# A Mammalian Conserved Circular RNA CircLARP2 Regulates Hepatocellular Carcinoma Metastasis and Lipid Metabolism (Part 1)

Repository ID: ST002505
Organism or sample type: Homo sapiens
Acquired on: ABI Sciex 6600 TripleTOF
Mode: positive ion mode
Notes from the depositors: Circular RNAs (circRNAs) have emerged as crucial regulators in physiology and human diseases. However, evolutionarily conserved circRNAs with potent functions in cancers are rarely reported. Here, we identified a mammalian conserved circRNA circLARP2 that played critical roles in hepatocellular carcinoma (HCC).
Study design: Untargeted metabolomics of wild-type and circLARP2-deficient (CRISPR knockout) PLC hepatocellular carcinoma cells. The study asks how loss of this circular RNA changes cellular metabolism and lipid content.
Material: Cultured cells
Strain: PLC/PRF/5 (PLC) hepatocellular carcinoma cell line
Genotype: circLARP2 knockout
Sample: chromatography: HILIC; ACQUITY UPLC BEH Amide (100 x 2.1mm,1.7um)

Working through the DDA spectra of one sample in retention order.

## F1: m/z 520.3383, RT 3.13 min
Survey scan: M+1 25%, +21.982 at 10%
184.070	100
104.107	93	C5H14NO+
520.336	52	C26H51NO7P+ (precursor)
502.320	23
86.095	7
264.258	7
258.108	3	C8H21NO6P+
-> LPC 18:2, C26H50NO7P, [M+H]+ (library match). The chain is known only by its carbons and double bonds. Class: lysophosphatidylcholine.

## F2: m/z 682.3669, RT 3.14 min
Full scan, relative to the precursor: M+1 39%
290.136	100
478.340	61
478.315	31	C28H40N5O2+
104.104	15
172.113	15	C9H15FNO+
339.290	15
370.110	15
478.355	15
496.325	15	C29H40F2N5+
-> Formula only (level 4): C39H45F2N7O2, [M+H]+.

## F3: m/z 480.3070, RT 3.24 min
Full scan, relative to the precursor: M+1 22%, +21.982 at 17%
339.291	100	C21H39O3+
44.050	46	C2H6N+
62.060	8	C2H8NO+
104.104	6
83.085	4
155.002	4
155.009	4
265.241	4
308.294	4
-> Lipid: LPE 18:1 (C23H46NO7P, [M+H]+).

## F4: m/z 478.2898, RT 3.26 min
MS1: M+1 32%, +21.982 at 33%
337.275	100	C21H37O3+
44.051	29
69.067	15
98.990	15
306.269	15
-> Level 3: LPE 18:2 | C23H44NO7P | [M+H]+.

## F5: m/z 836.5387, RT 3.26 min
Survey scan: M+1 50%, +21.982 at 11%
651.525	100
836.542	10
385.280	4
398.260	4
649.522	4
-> Composition C46H79NO10P+; not identified further. Likely class: Glycerophospholipids. (p = 0.98)

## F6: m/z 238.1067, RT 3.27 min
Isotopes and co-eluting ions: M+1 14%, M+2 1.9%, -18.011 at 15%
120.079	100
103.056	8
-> Composition C12H16NO4+; not identified further. Likely class: Carboxylic acids and derivatives. (p = 0.99)

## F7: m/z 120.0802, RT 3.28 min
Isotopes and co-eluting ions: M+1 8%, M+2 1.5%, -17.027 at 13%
77.038	100	C6H5+ loss of C2H5N
103.049	45
91.054	30	C7H7+ loss of CH3N
51.021	15
59.075	15
65.039	15	C5H5+ loss of C3H5N
93.042	15
-> Composition C8H10N+; not identified further. Likely class: Benzene and substituted derivatives. (p = 1.00)

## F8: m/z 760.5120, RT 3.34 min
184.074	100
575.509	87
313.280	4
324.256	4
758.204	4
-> Likely formula C40H74NO10P ([M+H]+, ion C40H75NO10P+). Likely class: Glycerophospholipids. (p = 0.94)

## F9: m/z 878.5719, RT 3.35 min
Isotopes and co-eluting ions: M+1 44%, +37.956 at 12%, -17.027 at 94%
601.515	100	C39H69O4+
599.497	12
599.518	12
313.275	6
556.037	6
573.475	6
599.456	6
599.628	6
600.485	6	C34H66NO7+
603.522	6
618.486	6	C34H69NO6P+
618.528	6
679.524	6
-> [M+NH4]+ of PI 36:3, C45H81O13P (rule-based lipid annotation).

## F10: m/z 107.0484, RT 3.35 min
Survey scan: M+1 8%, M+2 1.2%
77.039	100	C6H5+ loss of CH2O
51.023	17	C4H3+ loss of C3H4O
43.018	4	C2H3O+ loss of C5H4
50.013	4
55.016	4
55.023	4
79.017	4	C5H3O+ loss of C2H4
79.054	4	C6H7+ loss of CO
-> Composition C7H7O+; not identified further. (p = 1.00)

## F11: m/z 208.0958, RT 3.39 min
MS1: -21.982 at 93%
120.082	100	C8H10N+ phenylalanine immonium
103.053	8	C8H7+
-> N-acetylphenylalanine, C11H13NO3, [M+H]+, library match (level 2). SMILES CC(=O)NC(Cc1ccccc1)C(=O)O. Belongs to Organic acids and derivatives / Carboxylic acids and derivatives.

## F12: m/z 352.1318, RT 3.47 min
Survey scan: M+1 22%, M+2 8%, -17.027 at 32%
160.040	100	C9H6NO2+
114.036	45	C5H8NS+
176.076	43
217.068	28	C13H13OS+
120.085	22	C5H14NS+
202.024	17
317.105	17
220.041	13	C11H10NO2S+
70.066	9	C4H8N+
87.028	9
91.052	9
116.067	9
148.074	9
220.054	9	C10H10N3OS+
317.095	9	C16H17N2O3S+ loss of H2O + NH3
75.050	4
98.064	4
116.074	4
142.024	4	C4H4N3O3+
148.086	4	C8H10N3+
175.083	4
189.064	4	C10H9N2O2+
-> Composition C16H22N3O4S+; not identified further. (p = 1.00).
Ranked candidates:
Penicillin G, CC1(C)SC2C(NC(=O)Cc3ccccc3)C(=O)N2C1C(=O)O as [M+NH4]+ (0.30)
Epicillin, CC1(C)SC2C(NC(=O)C(N)C3=CCC=CC3)C(=O)N2C1C(=O)O as [M+H]+ (0.15)
something else (0.55)

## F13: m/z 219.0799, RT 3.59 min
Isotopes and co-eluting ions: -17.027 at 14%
99.026	100	C5H7S+
116.054	65	C5H10NS+
58.064	37	C3H8N+
70.065	29	C4H8N+
116.017	23	C4H6NOS+
82.064	19	C5H8N+
58.997	16
73.011	12	C3H5S+
84.048	8
44.049	8	C2H6N+
86.989	8	C3H3OS+
55.015	6
65.038	6	C5H5+
68.047	6
44.979	5	CHS+
55.055	5	C4H7+
74.007	5
74.023	5	C2H4NO2+
56.048	3
57.987	3
59.988	3
60.045	3
-> Likely formula C8H14N2O3S ([M+H]+, ion C8H15N2O3S+). Likely class: Carboxylic acids and derivatives. (p = 0.98).
Ranked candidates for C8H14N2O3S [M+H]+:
CC1(C)NC(C(=O)NCC(=O)O)CS1 (in silico) (0.11)
CCC1NC(C(=O)NCC(=O)O)CS1 (in silico) (0.06)
C=CCSCC(N)C(=O)NCC(=O)O (in silico) (0.03)
something else (0.80)

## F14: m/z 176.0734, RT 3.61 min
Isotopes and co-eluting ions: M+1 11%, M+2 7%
84.044	100	C4H6NO+ loss of C3H8OS
56.050	50	C3H6N+
58.995	50	C2H3S+
61.009	50
58.991	25
70.062	25
71.068	25
86.006	25	C3H4NS+ loss of C4H10O2
86.097	25	C5H12N+ loss of C2H2O2S
105.002	25
130.067	25
-> Composition C7H14NO2S+; not identified further. (p = 0.95)

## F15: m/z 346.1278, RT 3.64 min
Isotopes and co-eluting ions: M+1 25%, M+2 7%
136.074	100
165.058	18
91.051	12
119.051	12
123.049	12
162.055	12	C9H8NO2+
182.076	12
73.034	6
107.044	6
147.036	6
148.072	6
168.127	6
169.057	6
203.036	6
226.127	6
249.156	6
-> Likely formula C18H19NO6 ([M+H]+, ion C18H20NO6+). Likely class: Carboxylic acids and derivatives. (p = 0.93).
Ranked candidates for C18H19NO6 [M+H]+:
O=C(NC(Cc1ccc(O)cc1)C(=O)O)C(O)Cc1ccc(O)cc1 (in silico) (0.13)
O=C(O)C(Cc1ccc(O)cc1)NC(=O)C1C2C=CC(C2)C1C(=O)O (0.05)
something else (0.82)

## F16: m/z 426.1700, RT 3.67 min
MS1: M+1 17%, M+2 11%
120.077	100	C3H10N3O2+
235.109	48
104.054	32
253.111	32	C10H21O5S+
146.065	16
217.136	16	C10H21N2OS+
279.126	16	C12H23O5S+
-> Likely formula C19H27N3O6S ([M+H]+, ion C19H28N3O6S+). Likely class: Polypeptides. (p = 0.92).
Ranked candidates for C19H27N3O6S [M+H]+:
CSCCC(NC(C)=O)C(=O)NC(Cc1ccccc1)C(=O)NC(CO)C(=O)O (in silico) (0.23)
something else (0.77)

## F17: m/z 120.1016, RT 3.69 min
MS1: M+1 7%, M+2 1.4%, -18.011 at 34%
102.092	100	C5H12NO+ loss of H2O
58.063	84
59.073	54
43.017	14	C2H3O+ loss of C3H11NO
60.079	14
61.030	11
120.098	11
44.048	7	C2H6N+ loss of C3H8O2
74.093	7
41.035	4
42.035	4
65.035	4
73.089	4
-> Composition C5H14NO2+; not identified further. (p = 1.00).
Ranked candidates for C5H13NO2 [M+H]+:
1-hydroxy-2-(trimethylazaniumyl)ethanolate, C[N+](C)(C)CC([O-])O (0.28)
something else (0.72)

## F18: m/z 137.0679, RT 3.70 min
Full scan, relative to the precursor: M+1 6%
94.064	100	C6H8N+ loss of HNCO
92.049	43	C6H6N+ loss of CH3NO
78.033	34	C5H4N+ loss of C2H5NO
137.071	31	C7H9N2O+ (precursor)
65.038	13	C5H5+ loss of C2H4N2O
93.057	10
79.042	8
53.037	7	C4H5+ loss of C3H4N2O
67.052	7
119.034	5
110.033	4
80.049	4	C5H6N+ loss of C2H3NO
-> Composition C7H9N2O+; not identified further. Likely class: Pyridines and derivatives. (p = 0.92)

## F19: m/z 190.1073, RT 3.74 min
72.080	100	C4H10N+
70.066	46	C4H8N+
71.070	32
55.051	18
45.036	6
60.056	6
43.030	4
131.090	4
-> Composition C8H16NO4+; not identified further. Likely class: Carboxylic acids and derivatives. (p = 0.99)

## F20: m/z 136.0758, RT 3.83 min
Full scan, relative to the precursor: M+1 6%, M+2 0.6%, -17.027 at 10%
91.054	100	C7H7+ loss of CH3NO
107.047	21
65.039	20	C5H5+ loss of C3H5NO
77.037	11
119.049	4
94.042	4
79.053	3
-> Composition C8H10NO+; not identified further. Likely class: Phenols. (p = 1.00)

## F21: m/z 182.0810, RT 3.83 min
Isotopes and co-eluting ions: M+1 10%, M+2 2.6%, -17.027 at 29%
91.055	100	C7H7+ loss of C2H5NO3
119.049	46	C8H7O+ loss of CH5NO2
136.074	28
123.041	28
95.047	28
77.037	12
107.050	8	C7H7O+ loss of C2H5NO2
56.050	5
147.040	4
118.067	3
-> Likely formula C9H8O3 ([M+NH4]+, ion C9H12NO3+). Another ion of the same compound would help confirm this. (p = 0.84)

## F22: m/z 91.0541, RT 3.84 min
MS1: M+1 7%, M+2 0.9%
65.038	100	C5H5+ loss of C2H2
91.055	38	C7H7+ (precursor)
63.027	14
41.037	10	C3H5+ loss of C4H2
62.015	10
51.022	5	C4H3+ loss of C3H4
-> Composition C7H7+; not identified further. (p = 0.99)

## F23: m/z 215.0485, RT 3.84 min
125.071	100	C6H9N2O+ loss of C2H2O2S
169.061	20	C7H9N2O3+ loss of CH2S
97.077	18	C5H9N2+
151.049	9	C7H7N2O2+ loss of CH4OS
141.066	7	C6H9N2O2+ loss of C2H2OS
95.060	3
-> Tentative composition C8H11N2O3S+. (p = 0.80)

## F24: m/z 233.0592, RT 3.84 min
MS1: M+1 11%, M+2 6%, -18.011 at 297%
84.044	100	C4H6NO+
112.020	46	C5H6NS+
130.032	23	C5H8NOS+
114.037	16	C5H8NS+
125.071	15	C6H9N2O+
169.057	15
95.058	12
85.011	11	C4H5S+
86.003	9
81.057	9
140.015	8
102.034	8	C7H4N+
116.013	8
123.052	7
58.993	5
76.037	5
80.052	5
113.025	5
151.057	5
56.046	4
68.049	4
161.083	4
-> Composition C8H13N2O4S+; not identified further. Likely class: Carboxylic acids and derivatives. (p = 0.93)

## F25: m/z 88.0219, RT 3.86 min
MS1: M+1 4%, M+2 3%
58.994	100	C2H3S+ loss of CH3N
57.989	24
44.050	22	C2H6N+ loss of CS
88.021	16	C3H6NS+ (precursor)
44.976	10
42.034	6	C2H4N+ loss of CH2S
54.036	6
61.010	6	C2H5S+ loss of HCN
71.062	6
43.030	3
55.031	3
71.057	3
-> Composition C3H6NS+; not identified further. May be an in-source fragment. (p = 0.97)
